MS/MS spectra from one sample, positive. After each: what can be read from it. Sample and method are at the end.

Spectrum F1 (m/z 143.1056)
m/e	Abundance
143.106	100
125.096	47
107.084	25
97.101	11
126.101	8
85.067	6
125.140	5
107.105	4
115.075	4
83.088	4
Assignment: Likely formula C8H14O2 ([M+H]+, ion C8H15O2+). Class: Lactones. It comes off at 85 s.
Structure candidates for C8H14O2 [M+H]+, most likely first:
  CCCC1CCCC(=O)O1 0.24
  gamma-Octanolactone, CCCCC1CCC(=O)O1 0.12
  other 0.64
Annotated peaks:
  97.101 C7H13+
  107.084 C8H11+
  115.075 C6H11O2+
  125.096 C8H13O+
  143.106 C8H15O2+ (precursor)

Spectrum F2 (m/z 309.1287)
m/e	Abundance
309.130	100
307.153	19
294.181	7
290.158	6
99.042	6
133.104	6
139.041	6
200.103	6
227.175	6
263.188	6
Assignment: Not annotated. It comes off at 189 s.

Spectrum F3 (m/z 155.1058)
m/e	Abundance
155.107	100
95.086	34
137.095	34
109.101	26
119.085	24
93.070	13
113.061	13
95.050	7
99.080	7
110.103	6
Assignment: Likely formula C9H14O2 ([M+H]+, ion C9H15O2+). Class: Lactones. It comes off at 214 s.
Structure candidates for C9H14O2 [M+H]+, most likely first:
  Octahydrocoumarin, trans-(-)-, O=C1CCC2CCCCC2O1 0.33
  5-pent-1-enyloxolan-2-one, CCCC=CC1CCC(=O)O1 0.18
  5-(3-methylbut-1-enyl)oxolan-2-one, CC(C)C=CC1CCC(=O)O1 0.05
  5-(2,2-dimethylcyclopropyl)oxolan-2-one, CC1(C)CC1C1CCC(=O)O1 0.03
  other 0.41
Annotated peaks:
  93.070 C7H9+
  95.050 C6H7O+
  95.086 C7H11+
  99.080 C6H11O+
  109.101 C8H13+
  113.061 C6H9O2+
  119.085 C9H11+
  137.095 C9H13O+
  155.107 C9H15O2+ (precursor)

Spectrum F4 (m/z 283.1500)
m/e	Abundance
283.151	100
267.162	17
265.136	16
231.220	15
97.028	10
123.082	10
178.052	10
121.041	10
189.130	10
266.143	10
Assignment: Unknown. It comes off at 147 s.

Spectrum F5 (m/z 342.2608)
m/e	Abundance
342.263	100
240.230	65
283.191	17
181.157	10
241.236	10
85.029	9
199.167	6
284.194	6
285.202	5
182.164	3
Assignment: Composition C19H36NO4+; not identified further. Class: Fatty Acyls. It comes off at 282 s.
Annotated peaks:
  85.029 C4H5O2+
  181.157 C12H21O+
  199.167 C12H23O2+
  240.230 C15H30NO+
  283.191 C16H27O4+
  342.263 C19H36NO4+ (precursor)

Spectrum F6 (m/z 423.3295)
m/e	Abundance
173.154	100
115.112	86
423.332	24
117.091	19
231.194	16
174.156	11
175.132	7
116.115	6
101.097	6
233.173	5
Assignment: Likely formula C22H46O7 ([M+H]+, ion C22H47O7+). Class: Organooxygen compounds. It comes off at 341 s.
Structure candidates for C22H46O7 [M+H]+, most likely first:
  CC(C)COC(C)COC(C)COC(C)COC(C)COC(C)COC(C)CO 0.23
  CCCCOCC(C)OCC(C)OCC(C)OCC(C)OCC(C)OCC(C)O 0.23
  CCCCOC(C)COC(C)COC(C)COC(C)COC(C)COC(C)CO 0.15
  other 0.39
Annotated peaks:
  101.097 C6H13O+
  115.112 C7H15O+
  117.091 C6H13O2+
  173.154 C10H21O2+
  175.132 C9H19O3+
  231.194 C13H27O3+
  233.173 C12H25O4+
  423.332 C22H47O7+ (precursor)

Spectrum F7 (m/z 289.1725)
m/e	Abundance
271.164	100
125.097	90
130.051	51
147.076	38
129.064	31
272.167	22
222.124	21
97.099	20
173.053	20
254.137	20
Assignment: Likely formula C13H24N2O5 ([M+H]+, ion C13H25N2O5+). Class: Carboxylic acids and derivatives. It comes off at 152 s.
Structure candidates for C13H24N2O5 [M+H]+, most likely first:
  5-amino-2-(3-hydroxyoctanoylamino)-5-oxopentanoic acid, CCCCCC(O)CC(=O)NC(CCC(N)=O)C(=O)O (in silico) 0.17
  CCCCC(C)(O)CC(=O)NC(CCC(N)=O)C(=O)O 0.06
  other 0.77
Annotated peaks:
  125.097 C8H13O+
  129.064 C5H9N2O2+
  130.051 C5H8NO3+
  147.076 C5H11N2O3+
  254.137 C13H20NO4+
  271.164 C13H23N2O4+

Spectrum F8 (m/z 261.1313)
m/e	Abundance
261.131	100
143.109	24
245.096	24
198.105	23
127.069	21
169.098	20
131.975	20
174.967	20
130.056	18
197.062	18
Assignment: No annotation. It comes off at 98 s.

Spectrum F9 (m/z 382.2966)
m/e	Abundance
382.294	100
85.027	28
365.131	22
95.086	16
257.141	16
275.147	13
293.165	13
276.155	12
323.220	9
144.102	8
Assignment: Fragments are those of a acylcarnitine. Mass fits CAR 15:2, C22H39NO4, as [M+H]+. It comes off at 320 s.
Annotated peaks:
  85.027 C4H5O2+
  95.086 C7H11+
  144.102 C7H14NO2+
  323.220 C19H31O4+
  382.294 C22H40NO4+ (precursor)

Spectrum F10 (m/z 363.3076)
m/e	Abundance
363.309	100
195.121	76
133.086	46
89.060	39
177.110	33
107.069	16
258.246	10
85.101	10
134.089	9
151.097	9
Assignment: Level 3: C20H42O5 | [M+H]+ | 3,6,9,12-Tetraoxatetracosan-1-ol or isomer | C(CCCCCCC)CCCCOCCOCCOCCOCCO Chain, branch and double-bond positions are not determined. It comes off at 400 s.
Annotated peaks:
  151.097 C6H15O4+
  195.121 C8H19O5+
  363.309 C20H43O5+ (precursor)

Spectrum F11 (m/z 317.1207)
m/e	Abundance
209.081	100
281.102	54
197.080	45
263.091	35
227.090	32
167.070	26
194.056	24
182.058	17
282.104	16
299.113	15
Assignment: Composition C14H21O8+; not identified further. May be an in-source fragment. It comes off at 135 s.
Annotated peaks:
  167.070 C9H11O3+
  197.080 C10H13O4+
  209.081 C11H13O4+
  227.090 C11H15O5+
  263.091 C14H15O5+
  281.102 C14H17O6+
  299.113 C14H19O7+

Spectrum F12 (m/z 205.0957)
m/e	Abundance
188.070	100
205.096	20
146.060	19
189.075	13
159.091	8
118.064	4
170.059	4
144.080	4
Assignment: Tryptophan, C11H12N2O2, [M+H]+, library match (level 2). SMILES NC(Cc1c[nH]c2ccccc12)C(=O)O Could also be O=C(O)CNCc1c[nH]c2ccccc12. Belongs to Indoles and derivatives. It comes off at 68 s.
Annotated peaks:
  118.064 C8H8N+
  144.080 C10H10N+
  146.060 C9H8NO+
  159.091 C10H11N2+
  170.059 C11H8NO+
  188.070 C11H10NO2+
  205.096 C11H13N2O2+ (precursor)

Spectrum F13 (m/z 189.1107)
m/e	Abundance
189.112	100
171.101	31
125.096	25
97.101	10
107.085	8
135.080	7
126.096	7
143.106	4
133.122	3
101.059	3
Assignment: Tentative: Azelaic acid (C9H16O4, [M+H]+), O=C(O)CCCCCCCC(=O)O, or a close isomer. Compound class: Fatty Acyls. It comes off at 187 s.
Annotated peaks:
  97.101 C7H13+
  107.085 C8H11+
  125.096 C8H13O+
  135.080 C9H11O+
  143.106 C8H15O2+
  171.101 C9H15O3+
  189.112 C9H17O4+ (precursor)

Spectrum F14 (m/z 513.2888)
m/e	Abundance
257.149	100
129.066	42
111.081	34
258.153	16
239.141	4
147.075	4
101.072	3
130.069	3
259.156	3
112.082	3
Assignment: Composition C24H41N4O8+; not identified further. Class: Carboxylic acids and derivatives. It comes off at 169 s.
Annotated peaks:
  111.081 C7H11O+
  129.066 C5H9N2O2+
  257.149 C12H21N2O4+

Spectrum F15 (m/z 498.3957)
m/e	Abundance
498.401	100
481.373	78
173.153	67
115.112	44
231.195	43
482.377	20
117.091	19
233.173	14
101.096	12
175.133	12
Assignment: Likely formula C25H52O8 ([M+NH4]+, ion C25H56NO8+). Class: Organooxygen compounds. It comes off at 355 s.
Structure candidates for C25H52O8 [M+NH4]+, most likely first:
  CCCCOCC(C)OCC(C)OCC(C)OCC(C)OCC(C)OCC(C)OCC(C)O 0.30
  CC(C)COC(C)COC(C)COC(C)COC(C)COC(C)COC(C)COC(C)CO 0.12
  CCCCCC(O)COC(C)COC(C)COC(C)COC(C)COC(C)COC(C)CO 0.10
  CCCCOC(C)COC(C)COC(C)COC(C)COC(C)COC(C)COC(C)CO 0.09
  CCC(C)OCC(C)OCC(C)OCC(C)OCC(C)OCC(C)OCC(C)OCC(C)O 0.06
  other 0.33
Annotated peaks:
  101.096 C6H13O+
  115.112 C7H15O+
  117.091 C6H13O2+
  173.153 C10H21O2+
  175.133 C9H19O3+
  231.195 C13H27O3+
  233.173 C12H25O4+
  481.373 C25H53O8+
  498.401 C25H56NO8+ (precursor)

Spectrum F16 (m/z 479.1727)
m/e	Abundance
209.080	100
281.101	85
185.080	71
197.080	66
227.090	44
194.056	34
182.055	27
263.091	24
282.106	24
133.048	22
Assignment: [M+H]+ of C20H30O13. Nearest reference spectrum Kelampayoside A, COc1cc(OC2OC(COC3OCC(O)(CO)C3O)C(O)C(O)C2O)cc(OC)c1OC; the fit is partial, so an isomer is as likely. Compound class: Organooxygen compounds. It comes off at 135 s.
Annotated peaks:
  185.080 C9H13O4+
  197.080 C10H13O4+
  209.080 C11H13O4+
  227.090 C11H15O5+
  263.091 C14H15O5+
  281.101 C14H17O6+

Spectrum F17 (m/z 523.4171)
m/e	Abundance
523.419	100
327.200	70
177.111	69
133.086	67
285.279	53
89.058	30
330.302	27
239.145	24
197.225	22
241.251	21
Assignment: Likely formula C28H58O8 ([M+H]+, ion C28H59O8+). Class: Organooxygen compounds. It comes off at 439 s.
Structure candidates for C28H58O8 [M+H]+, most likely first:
  CCCCCCCCCCCCCCOCCOCCOCCOCCOCCOCCOCCO 0.45
  other 0.55
Annotated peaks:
  197.225 C14H29+
  241.251 C16H33O+
  285.279 C18H37O2+
  327.200 C14H31O8+
  523.419 C28H59O8+ (precursor)

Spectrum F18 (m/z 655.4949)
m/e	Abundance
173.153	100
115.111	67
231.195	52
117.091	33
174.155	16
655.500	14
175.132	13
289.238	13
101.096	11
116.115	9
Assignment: Likely formula C34H70O11 ([M+H]+, ion C34H71O11+). Class: Organooxygen compounds. It comes off at 405 s.
Structure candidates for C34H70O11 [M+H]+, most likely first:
  CCCCOC(C)COC(C)COC(C)COC(C)COC(C)COC(C)COC(C)COC(C)COC(C)COC(C)CO 0.23
  CCCCOCC(C)OCC(C)OCC(C)OCC(C)OCC(C)OCC(C)OCC(C)OCC(C)OCC(C)OCC(C)O (in silico) 0.08
  other 0.69
Annotated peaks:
  101.096 C6H13O+
  115.111 C7H15O+
  117.091 C6H13O2+
  173.153 C10H21O2+
  175.132 C9H19O3+
  231.195 C13H27O3+
  289.238 C16H33O4+
  655.500 C34H71O11+ (precursor)

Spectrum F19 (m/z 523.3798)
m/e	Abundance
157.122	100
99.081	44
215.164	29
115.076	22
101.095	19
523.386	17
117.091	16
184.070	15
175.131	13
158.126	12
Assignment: Likely formula C27H54O9 ([M+H]+, ion C27H55O9+). Class: Organooxygen compounds. It comes off at 336 s.
Structure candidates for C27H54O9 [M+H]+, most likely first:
  C=CCOCC(C)OCC(C)OCC(C)OCC(C)OCC(C)OCC(C)OCC(C)OCC(C)O (in silico) 0.14
  C=CCOC(C)COC(C)COC(C)COC(C)COC(C)COC(C)COC(C)COC(C)CO (in silico) 0.04
  other 0.82
Annotated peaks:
  99.081 C6H11O+
  101.095 C6H13O+
  115.076 C6H11O2+
  117.091 C6H13O2+
  157.122 C9H17O2+
  175.131 C9H19O3+
  215.164 C12H23O3+
  523.386 C27H55O9+ (precursor)

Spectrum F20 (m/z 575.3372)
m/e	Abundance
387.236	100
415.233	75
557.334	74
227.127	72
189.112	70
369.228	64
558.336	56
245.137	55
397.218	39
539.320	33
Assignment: Likely formula C29H50O11 ([M+H]+, ion C29H51O11+). Class: Glycerolipids. It comes off at 308 s.
Annotated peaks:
  189.112 C9H17O4+
  227.127 C12H19O4+
  245.137 C12H21O5+
  369.228 C20H33O6+
  387.236 C20H35O7+
  397.218 C21H33O7+
  415.233 C21H35O8+
  539.320 C29H47O9+
  557.334 C29H49O10+

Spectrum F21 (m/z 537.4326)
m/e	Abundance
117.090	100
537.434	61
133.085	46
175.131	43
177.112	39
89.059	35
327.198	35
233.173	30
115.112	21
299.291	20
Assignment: Likely formula C29H60O8 ([M+H]+, ion C29H61O8+). It comes off at 457 s.
Structure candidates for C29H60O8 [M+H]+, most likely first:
  CCCCCCCCCCCCCCCOCCOCCOCCOCCOCCOCCOCCO 0.26
  CC(C)CCCC(C)CCCC(C)CCOCCOCCOCCOCCOCCOCCOCCO 0.04
  other 0.70
Annotated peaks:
  115.112 C7H15O+
  117.090 C6H13O2+
  175.131 C9H19O3+
  233.173 C12H25O4+
  327.198 C14H31O8+
  537.434 C29H61O8+ (precursor)

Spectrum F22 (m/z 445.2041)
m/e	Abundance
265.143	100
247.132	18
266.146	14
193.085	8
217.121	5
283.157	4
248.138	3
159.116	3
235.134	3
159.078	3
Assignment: [M+H]+ of C21H32O10; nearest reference CC(C=CC1(O)C2(C)COC1(C)CC(OC1OC(CO)C(O)C(O)C1O)C2)=CC(=O)O, or a close isomer. (Lipids and lipid-like molecules > Prenol lipids). It comes off at 152 s.
Annotated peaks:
  193.085 C11H13O3+
  217.121 C14H17O2+
  235.134 C14H19O3+
  247.132 C15H19O3+
  265.143 C15H21O4+

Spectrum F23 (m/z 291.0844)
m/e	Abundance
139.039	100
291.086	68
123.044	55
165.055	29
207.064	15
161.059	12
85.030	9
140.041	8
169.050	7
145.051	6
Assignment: Level 3: C15H14O6 | [M+H]+ | epicatechin or isomer | Oc1cc(O)c2c(c1)OC(c1ccc(O)c(O)c1)C(O)C2 Ambiguous: 3`,4,4`,5,7-Pentahydroxyflavan (Oc1cc(O)c2c(c1)OC(c1ccc(O)c(O)c1)CC2O) fits too. (Phenylpropanoids and polyketides / Flavonoids). It comes off at 123 s.
Annotated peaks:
  123.044 C7H7O2+
  139.039 C7H7O3+
  161.059 C10H9O2+
  165.055 C9H9O3+
  169.050 C8H9O4+
  207.064 C11H11O4+
  291.086 C15H15O6+ (precursor)

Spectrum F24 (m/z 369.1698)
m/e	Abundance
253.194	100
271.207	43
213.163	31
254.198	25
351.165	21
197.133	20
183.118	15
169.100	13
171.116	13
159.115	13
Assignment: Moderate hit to dehydroepiandrosterone sulfate, CC12CCC3C(CC=C4CC(OS(=O)(=O)O)CCC43C)C1CCC2=O; C19H28O5S as [M+H]+. The formula is firmer than the structure. Belongs to Steroids and steroid derivatives. It comes off at 236 s.
Annotated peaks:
  169.100 C13H13+
  171.116 C13H15+
  183.118 C14H15+
  197.133 C15H17+
  213.163 C16H21+
  271.207 C19H27O+
  351.165 C19H27O4S+

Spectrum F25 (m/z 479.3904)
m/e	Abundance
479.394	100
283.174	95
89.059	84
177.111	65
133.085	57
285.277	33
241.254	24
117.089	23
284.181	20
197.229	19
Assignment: Likely formula C26H54O7 ([M+H]+, ion C26H55O7+). Class: Organooxygen compounds. It comes off at 439 s.
Structure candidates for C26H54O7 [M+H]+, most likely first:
  3,6,9,12,15,18-Hexaoxadotriacontan-1-ol, CCCCCCCCCCCCCCOCCOCCOCCOCCOCCOCCO 0.47
  other 0.53
Annotated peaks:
  117.089 C6H13O2+
  197.229 C14H29+
  241.254 C16H33O+
  283.174 C12H27O7+
  285.277 C18H37O2+
  479.394 C26H55O7+ (precursor)

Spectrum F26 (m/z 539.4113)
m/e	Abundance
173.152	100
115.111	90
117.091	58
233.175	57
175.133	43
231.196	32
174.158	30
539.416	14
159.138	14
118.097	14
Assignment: Likely formula C28H58O9 ([M+H]+, ion C28H59O9+). Class: Organooxygen compounds. It comes off at 372 s.
Structure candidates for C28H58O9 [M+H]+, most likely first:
  CCCCOC(C)COC(C)COC(C)COC(C)COC(C)COC(C)COC(C)COC(C)CO 0.17
  CCCCOCC(C)OCC(C)OCC(C)OCC(C)OCC(C)OCC(C)OCC(C)OCC(C)O 0.15
  other 0.68
Annotated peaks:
  115.111 C7H15O+
  117.091 C6H13O2+
  159.138 C9H19O2+
  173.152 C10H21O2+
  175.133 C9H19O3+
  231.196 C13H27O3+
  233.175 C12H25O4+
  539.416 C28H59O9+ (precursor)

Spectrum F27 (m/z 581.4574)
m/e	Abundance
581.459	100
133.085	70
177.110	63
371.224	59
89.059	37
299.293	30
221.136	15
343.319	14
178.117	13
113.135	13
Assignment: Likely formula C31H64O9 ([M+H]+, ion C31H65O9+). Class: Organooxygen compounds. It comes off at 456 s.
Structure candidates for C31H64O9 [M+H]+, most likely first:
  CCCCCCCCCCCCCCCOCCOCCOCCOCCOCCOCCOCCOCCO 0.28
  other 0.72
Annotated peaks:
  299.293 C19H39O2+
  343.319 C21H43O3+
  371.224 C16H35O9+
  581.459 C31H65O9+ (precursor)

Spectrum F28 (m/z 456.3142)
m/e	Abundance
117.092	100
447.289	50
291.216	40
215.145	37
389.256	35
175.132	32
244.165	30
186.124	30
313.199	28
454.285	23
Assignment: Not annotated. It comes off at 384 s.

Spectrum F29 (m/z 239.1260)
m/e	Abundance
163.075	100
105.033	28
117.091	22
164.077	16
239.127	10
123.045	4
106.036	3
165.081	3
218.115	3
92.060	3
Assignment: Likely formula C13H18O4 ([M+H]+, ion C13H19O4+). Class: Benzene and substituted derivatives. It comes off at 246 s.
Structure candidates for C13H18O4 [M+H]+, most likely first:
  1-(2-hydroxypropoxy)propan-2-yl benzoate, CC(O)COCC(C)OC(=O)c1ccccc1 0.30
  3-(3-hydroxypropoxy)propyl benzoate, O=C(OCCCOCCCO)c1ccccc1 0.12
  2-(2-hydroxypropoxy)propyl benzoate, CC(O)COC(C)COC(=O)c1ccccc1 0.06
  1-(1-hydroxypropan-2-yloxy)propan-2-yl benzoate, CC(CO)OCC(C)OC(=O)c1ccccc1 0.06
  2-(1-hydroxypropan-2-yloxy)propyl benzoate, CC(CO)OC(C)COC(=O)c1ccccc1 0.03
  other 0.43
Annotated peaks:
  105.033 C7H5O+
  117.091 C6H13O2+
  163.075 C10H11O2+
  239.127 C13H19O4+ (precursor)

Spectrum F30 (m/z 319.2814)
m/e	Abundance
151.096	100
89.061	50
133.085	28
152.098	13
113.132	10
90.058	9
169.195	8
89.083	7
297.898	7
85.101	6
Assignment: Ion formula probably C18H39O4+. May be an in-source fragment. It comes off at 400 s.
Annotated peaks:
  85.101 C6H13+
  113.132 C8H17+
  151.096 C6H15O4+
  169.195 C12H25+

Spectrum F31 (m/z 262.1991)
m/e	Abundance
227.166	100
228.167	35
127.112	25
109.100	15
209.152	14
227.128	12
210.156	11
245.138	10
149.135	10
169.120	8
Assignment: Likely formula C13H24O4 ([M+NH4]+, ion C13H28NO4+). It comes off at 175 s.
Annotated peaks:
  109.100 C8H13+
  127.112 C8H15O+
  209.152 C13H21O2+
  227.166 C13H23O3+

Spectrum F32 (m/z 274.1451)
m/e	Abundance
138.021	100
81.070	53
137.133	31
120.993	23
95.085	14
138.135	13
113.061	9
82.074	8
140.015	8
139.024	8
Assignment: Likely formula C13H23NO3S ([M+H]+, ion C13H24NO3S+). It comes off at 201 s.
Structure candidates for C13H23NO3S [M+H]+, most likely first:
  CC1(C)C2CCC1(C)C(NC(=O)CS(C)(=O)=O)C2 (in silico) 0.14
  other 0.86
Annotated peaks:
  81.070 C6H9+
  95.085 C7H11+
  113.061 C6H9O2+
  137.133 C10H17+
  138.021 C3H8NO3S+

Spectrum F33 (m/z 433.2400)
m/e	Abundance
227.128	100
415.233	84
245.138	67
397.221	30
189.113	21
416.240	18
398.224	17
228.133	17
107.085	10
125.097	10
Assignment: Ion formula probably C21H37O9+. It comes off at 261 s.
Annotated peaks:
  107.085 C8H11+
  125.097 C8H13O+
  189.113 C9H17O4+
  227.128 C12H19O4+
  245.138 C12H21O5+
  397.221 C21H33O7+
  415.233 C21H35O8+

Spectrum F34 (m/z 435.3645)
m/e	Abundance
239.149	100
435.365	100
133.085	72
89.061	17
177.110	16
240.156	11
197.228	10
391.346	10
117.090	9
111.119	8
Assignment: Likely formula C24H50O6 ([M+H]+, ion C24H51O6+). Class: Organooxygen compounds. It comes off at 440 s.
Structure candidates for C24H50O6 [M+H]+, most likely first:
  CCCCCCCCCCCCCCOCCOCCOCCOCCOCCO 0.47
  other 0.53
Annotated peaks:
  117.090 C6H13O2+
  197.228 C14H29+
  239.149 C10H23O6+
  391.346 C22H47O5+
  435.365 C24H51O6+ (precursor)

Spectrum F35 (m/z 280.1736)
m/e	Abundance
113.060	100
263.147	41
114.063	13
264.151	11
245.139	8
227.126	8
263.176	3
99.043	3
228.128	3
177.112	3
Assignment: Likely formula C12H22O6 ([M+NH4]+, ion C12H26NO6+). It comes off at 181 s.
Structure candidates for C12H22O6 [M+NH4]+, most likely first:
  C=C(C)C(=O)OCCOCCOCCOCCO 0.15
  CC=CC(=O)OCCOCCOCCOCCO 0.08
  O=C(OCCOCCOCCOCCO)C1CC1 (in silico) 0.05
  CC(=O)CCCC(=O)OCCOCCOCCO (in silico) 0.03
  other 0.69
Annotated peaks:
  113.060 C6H9O2+
  227.126 C12H19O4+
  245.139 C12H21O5+
  263.147 C12H23O6+

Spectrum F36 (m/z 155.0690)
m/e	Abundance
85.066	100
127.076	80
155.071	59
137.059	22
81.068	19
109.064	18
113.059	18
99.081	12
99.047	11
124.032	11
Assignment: Composition C8H11O3+; not identified further. It comes off at 156 s.
Annotated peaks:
  81.068 C6H9+
  85.066 C5H9O+
  99.081 C6H11O+
  109.064 C7H9O+
  113.059 C6H9O2+
  127.076 C7H11O2+
  137.059 C8H9O2+
  155.071 C8H11O3+ (precursor)

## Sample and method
Source: Homo sapiens
Acquired on: maXis
Preparation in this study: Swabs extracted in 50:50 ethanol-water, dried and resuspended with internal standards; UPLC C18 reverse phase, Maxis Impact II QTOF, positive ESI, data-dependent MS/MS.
Clinical group: healthy
Time: Week 3
Method: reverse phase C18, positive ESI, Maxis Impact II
Material: skin swab, armpit
Dataset: Lululemon clothes study
